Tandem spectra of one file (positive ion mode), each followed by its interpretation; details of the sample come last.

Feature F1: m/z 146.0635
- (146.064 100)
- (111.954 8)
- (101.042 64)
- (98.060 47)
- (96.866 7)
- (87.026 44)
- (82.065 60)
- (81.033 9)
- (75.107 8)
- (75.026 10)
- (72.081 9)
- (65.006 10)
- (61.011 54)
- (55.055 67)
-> Fragment formulas: 101.042 C5H9S+, 55.055 C4H7+. The ion is C6H12NOS+. Likely class: Sulfoxides. Retention 471 s. CE 30.

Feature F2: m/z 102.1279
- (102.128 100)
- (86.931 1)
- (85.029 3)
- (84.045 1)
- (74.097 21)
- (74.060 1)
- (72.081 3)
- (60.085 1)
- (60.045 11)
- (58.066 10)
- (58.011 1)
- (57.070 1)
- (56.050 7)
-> Peaks explained: 74.097 C4H12N+, 72.081 C4H10N+, 58.066 C3H8N+, 57.070 C4H9+. The ion is C6H16N+. Likely class: Organonitrogen compounds. Possibly formed in the source. Retention 471 s. CE 30.

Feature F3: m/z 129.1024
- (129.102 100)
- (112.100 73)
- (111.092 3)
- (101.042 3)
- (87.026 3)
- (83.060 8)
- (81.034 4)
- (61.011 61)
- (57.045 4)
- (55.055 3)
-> Main product ions: 83.060 C4H7N2+, 57.045 C2H5N2+. The ion is C6H13N2O+. Possibly formed in the source. Retention 471 s. CE 30.

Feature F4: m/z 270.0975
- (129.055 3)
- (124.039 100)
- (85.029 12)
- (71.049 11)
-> Fragment formulas: 124.039 C6H6NO2+, 85.029 C4H5O2+, 71.049 C4H7O+. The ion is C12H16NO6+. Retention 472 s. CE 30.
Chance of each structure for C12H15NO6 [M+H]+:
- CC1OC([n+]2cccc(C(=O)[O-])c2)C(O)C(O)C1O (in silico), p=0.14
- CC1OC(OC(=O)c2cccnc2)C(O)C(O)C1O, p=0.07
- something else, p=0.79

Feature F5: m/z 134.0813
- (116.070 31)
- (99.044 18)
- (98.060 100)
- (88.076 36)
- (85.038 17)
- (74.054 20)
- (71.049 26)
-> Likely formula C5H11NO3 ([M+H]+, ion C5H12NO3+). Likely class: Carboxylic acids and derivatives. Retention 473 s. CE 30.
Chance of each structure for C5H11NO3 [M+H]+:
- 5-amino-4-hydroxypentanoic acid, NCC(O)CCC(=O)O, p=0.08
- 4-amino-5-hydroxypentanoic acid, NC(CO)CCC(=O)O, p=0.05
- something else, p=0.87

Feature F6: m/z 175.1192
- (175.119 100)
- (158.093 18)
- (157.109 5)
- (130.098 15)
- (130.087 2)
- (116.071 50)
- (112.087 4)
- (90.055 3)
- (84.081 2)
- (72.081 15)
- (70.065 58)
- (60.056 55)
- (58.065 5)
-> C6H14N4O2, seen as [M+H]+. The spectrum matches Arginine, NC(N)=NCCCC(N)C(=O)O (MSI level 2). (Carboxylic acids and derivatives). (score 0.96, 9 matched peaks). Retention 473 s. CE 30.

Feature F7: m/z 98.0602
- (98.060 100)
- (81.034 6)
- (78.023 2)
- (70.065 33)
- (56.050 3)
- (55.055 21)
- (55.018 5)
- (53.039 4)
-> Fragment formulas: 70.065 C4H8N+, 55.055 C4H7+. The ion is C5H8NO+. Possibly formed in the source. Retention 473 s. CE 30.

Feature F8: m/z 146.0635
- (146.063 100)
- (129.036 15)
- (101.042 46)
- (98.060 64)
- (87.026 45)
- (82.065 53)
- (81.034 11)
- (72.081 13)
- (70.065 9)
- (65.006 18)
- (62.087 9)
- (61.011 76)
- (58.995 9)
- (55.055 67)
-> The ion is C6H12NOS+. Likely class: Sulfoxides. Retention 474 s. CE 30.

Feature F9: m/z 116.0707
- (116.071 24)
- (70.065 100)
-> The ion is C5H10NO2+. Likely class: Carboxylic acids and derivatives. Possibly formed in the source. Retention 474 s. CE 30.

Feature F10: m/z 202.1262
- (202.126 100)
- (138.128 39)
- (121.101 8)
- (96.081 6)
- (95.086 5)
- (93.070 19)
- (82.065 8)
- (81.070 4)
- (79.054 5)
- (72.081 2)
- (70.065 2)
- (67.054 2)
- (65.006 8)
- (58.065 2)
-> Level 2: 9-methanesulfinylnonanenitrile | C10H19NOS | [M+H]+ | CS(=O)CCCCCCCCC#N. Belongs to Sulfoxides. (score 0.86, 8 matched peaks). Retention 474 s. CE 30.

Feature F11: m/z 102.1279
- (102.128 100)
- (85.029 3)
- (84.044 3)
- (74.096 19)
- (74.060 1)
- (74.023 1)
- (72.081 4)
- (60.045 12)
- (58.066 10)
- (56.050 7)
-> The ion is C6H16N+. Likely class: Organonitrogen compounds. Possibly formed in the source. Retention 475 s. CE 30.

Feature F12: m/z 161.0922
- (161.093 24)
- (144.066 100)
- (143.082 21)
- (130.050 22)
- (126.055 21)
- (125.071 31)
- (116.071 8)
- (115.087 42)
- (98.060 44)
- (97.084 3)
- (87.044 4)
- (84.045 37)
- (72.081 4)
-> Likely formula C6H12N2O3 ([M+H]+, ion C6H13N2O3+). Likely class: Carboxylic acids and derivatives. Retention 475 s. CE 30.

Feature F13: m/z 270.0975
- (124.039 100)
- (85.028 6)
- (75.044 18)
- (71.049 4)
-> The ion is C12H16NO6+. Retention 475 s. CE 30.
Chance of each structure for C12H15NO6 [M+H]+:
- CC1OC([n+]2cccc(C(=O)[O-])c2)C(O)C(O)C1O (in silico), p=0.14
- CC1OC(OC(=O)c2cccnc2)C(O)C(O)C1O, p=0.07
- something else, p=0.79

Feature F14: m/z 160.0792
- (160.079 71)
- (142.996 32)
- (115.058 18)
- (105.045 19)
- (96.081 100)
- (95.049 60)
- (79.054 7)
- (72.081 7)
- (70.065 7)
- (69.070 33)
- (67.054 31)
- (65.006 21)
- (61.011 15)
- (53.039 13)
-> Fragments: 115.058 C6H11S+, 96.081 C6H10N+, 95.049 C6H7O+, 69.070 C5H9+, 67.054 C5H7+, 65.006 CH5OS+. The ion is C7H14NOS+. Retention 476 s. CE 30.

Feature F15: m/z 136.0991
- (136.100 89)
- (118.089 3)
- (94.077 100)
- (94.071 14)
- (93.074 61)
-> No confident match or formula. Retention 477 s. CE 30.

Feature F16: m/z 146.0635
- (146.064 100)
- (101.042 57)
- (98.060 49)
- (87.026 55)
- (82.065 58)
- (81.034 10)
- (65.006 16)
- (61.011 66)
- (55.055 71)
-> The ion is C6H12NOS+. Likely class: Sulfoxides. Retention 477 s. CE 30.

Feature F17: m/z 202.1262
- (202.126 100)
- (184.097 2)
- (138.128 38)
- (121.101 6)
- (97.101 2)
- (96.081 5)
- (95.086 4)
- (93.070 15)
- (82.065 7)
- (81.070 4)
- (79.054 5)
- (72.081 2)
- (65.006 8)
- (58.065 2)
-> Level 3: C10H19NOS | [M+H]+ | 9-methanesulfinylnonanenitrile or isomer | CS(=O)CCCCCCCCC#N. Belongs to Sulfoxides. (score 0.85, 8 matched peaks). Retention 478 s. CE 30.

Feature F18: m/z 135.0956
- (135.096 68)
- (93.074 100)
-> Unknown. Retention 479 s. CE 30.

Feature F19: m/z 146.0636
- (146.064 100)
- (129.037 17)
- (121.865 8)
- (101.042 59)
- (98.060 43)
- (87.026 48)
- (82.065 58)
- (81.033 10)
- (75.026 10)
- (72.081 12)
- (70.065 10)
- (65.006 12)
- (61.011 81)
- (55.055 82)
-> The ion is C6H12NOS+. Likely class: Sulfoxides. Retention 481 s. CE 30.

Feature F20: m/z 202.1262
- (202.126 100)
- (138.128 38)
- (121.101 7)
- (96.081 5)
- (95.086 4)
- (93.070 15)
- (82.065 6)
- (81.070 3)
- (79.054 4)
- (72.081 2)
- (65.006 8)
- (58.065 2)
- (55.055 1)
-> Level 2: 9-methanesulfinylnonanenitrile | C10H19NOS | [M+H]+ | CS(=O)CCCCCCCCC#N. Class: Sulfoxides. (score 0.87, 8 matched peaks). Retention 482 s. CE 30.

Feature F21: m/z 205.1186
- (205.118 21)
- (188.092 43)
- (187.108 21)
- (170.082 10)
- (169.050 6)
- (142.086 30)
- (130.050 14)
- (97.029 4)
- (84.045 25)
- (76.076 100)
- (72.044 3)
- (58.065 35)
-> Likely formula C8H16N2O4 ([M+H]+, ion C8H17N2O4+). Likely class: Carboxylic acids and derivatives. Retention 483 s. CE 30.

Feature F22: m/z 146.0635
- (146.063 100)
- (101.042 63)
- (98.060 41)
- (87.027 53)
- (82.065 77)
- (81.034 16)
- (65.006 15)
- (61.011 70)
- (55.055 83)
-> The ion is C6H12NOS+. Likely class: Sulfoxides. Retention 484 s. CE 30.

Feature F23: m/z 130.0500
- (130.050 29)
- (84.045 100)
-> The ion is C5H8NO3+. Possibly formed in the source. Retention 484 s. CE 30.

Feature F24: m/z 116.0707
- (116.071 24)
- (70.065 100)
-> The ion is C5H10NO2+. Likely class: Carboxylic acids and derivatives. Possibly formed in the source. Retention 485 s. CE 30.

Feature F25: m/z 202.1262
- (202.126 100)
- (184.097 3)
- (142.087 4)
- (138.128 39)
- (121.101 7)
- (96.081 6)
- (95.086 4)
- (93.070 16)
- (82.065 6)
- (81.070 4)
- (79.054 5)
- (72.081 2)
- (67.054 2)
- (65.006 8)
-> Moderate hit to 9-methanesulfinylnonanenitrile, CS(=O)CCCCCCCCC#N; C10H19NOS as [M+H]+. The formula is firmer than the structure. Belongs to Organosulfur compounds > Sulfoxides. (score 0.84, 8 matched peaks). Retention 485 s. CE 30.

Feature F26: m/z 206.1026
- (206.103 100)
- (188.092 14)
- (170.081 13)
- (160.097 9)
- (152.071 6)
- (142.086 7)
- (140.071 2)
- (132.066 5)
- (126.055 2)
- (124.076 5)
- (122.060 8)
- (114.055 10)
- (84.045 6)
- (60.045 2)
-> Likely formula C8H15NO5 ([M+H]+, ion C8H16NO5+). Likely class: Carboxylic acids and derivatives. Retention 486 s. CE 30.

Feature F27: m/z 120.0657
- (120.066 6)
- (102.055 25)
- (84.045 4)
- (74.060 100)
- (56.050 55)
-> The ion is C4H10NO3+. Likely class: Carboxylic acids and derivatives. Retention 486 s. CE 30.

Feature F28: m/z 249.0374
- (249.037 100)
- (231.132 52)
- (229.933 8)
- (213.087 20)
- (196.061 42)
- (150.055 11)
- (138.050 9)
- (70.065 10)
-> Unknown. Retention 487 s. CE 30.

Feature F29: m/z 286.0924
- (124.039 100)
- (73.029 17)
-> The ion is C12H16NO7+. Retention 487 s. CE 30.
Chance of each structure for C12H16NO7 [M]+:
- N-Glucosylnicotinate, O=C(O)c1ccc[n+](C2OC(CO)C(O)C(O)C2O)c1, p=0.42
- O=CC(O)C(O)C(O)C(O)C[n+]1cccc(C(=O)O)c1 (in silico), p=0.04
- something else, p=0.54

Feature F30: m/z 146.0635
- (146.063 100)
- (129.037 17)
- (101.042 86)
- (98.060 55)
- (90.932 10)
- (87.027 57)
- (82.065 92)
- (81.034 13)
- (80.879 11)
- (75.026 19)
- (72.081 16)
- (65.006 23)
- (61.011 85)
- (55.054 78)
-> The ion is C6H12NOS+. Likely class: Sulfoxides. Retention 488 s. CE 30.

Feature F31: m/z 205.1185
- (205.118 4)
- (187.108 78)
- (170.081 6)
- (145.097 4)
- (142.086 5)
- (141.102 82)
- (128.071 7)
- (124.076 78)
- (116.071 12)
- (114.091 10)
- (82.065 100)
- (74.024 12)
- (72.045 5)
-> Main product ions: 187.108 C8H15N2O3+, 141.102 C7H13N2O+, 124.076 C7H10NO+, 116.071 C5H10NO2+, 82.065 C5H8N+, 74.024 C2H4NO2+. Likely formula C8H16N2O4 ([M+H]+, ion C8H17N2O4+). Likely class: Carboxylic acids and derivatives. Retention 488 s. CE 30.
Chance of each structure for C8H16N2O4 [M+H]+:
- CC(=O)NCCC(O)CC(N)C(=O)O (in silico), p=0.16
- N6-Acetyl-5S-hydroxy-lysine, CC(=O)NCC(O)CCC(N)C(=O)O, p=0.10
- something else, p=0.74

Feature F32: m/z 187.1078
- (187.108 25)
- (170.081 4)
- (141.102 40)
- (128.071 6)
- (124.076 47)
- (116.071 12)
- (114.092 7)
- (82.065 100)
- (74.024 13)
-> Fragment formulas: 124.076 C7H10NO+, 82.065 C5H8N+. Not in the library, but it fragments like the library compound (CC(C)C(NC(CC(N)=O)C(=O)O)C(=O)O) offset by -46.0055 = -CH2O2. That gives C8H14N2O3 ([M+H]+). The scaffold is a hypothesis. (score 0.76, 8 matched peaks) Co-elutes with F31, which gives this ion as a fragment: possibly formed in the source. Retention 489 s. CE 30.

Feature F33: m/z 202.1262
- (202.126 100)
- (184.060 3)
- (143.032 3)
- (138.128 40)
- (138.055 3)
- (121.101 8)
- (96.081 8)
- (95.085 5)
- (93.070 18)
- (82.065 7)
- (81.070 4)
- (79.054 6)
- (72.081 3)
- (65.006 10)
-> C10H19NOS, [M+H]+: 9-methanesulfinylnonanenitrile or an isomer (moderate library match). CS(=O)CCCCCCCCC#N. Class: Organosulfur compounds / Sulfoxides. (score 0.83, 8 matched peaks). Retention 490 s. CE 30.

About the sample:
Sample origin: Arabidopsis thaliana
Mass spectrometer: Thermo Q Exactive HF hybrid Orbitrap
Method: HILIC amide, positive mode
Material: plant tissue
Title: Arabidopsis Nit1 knockout metabolomics
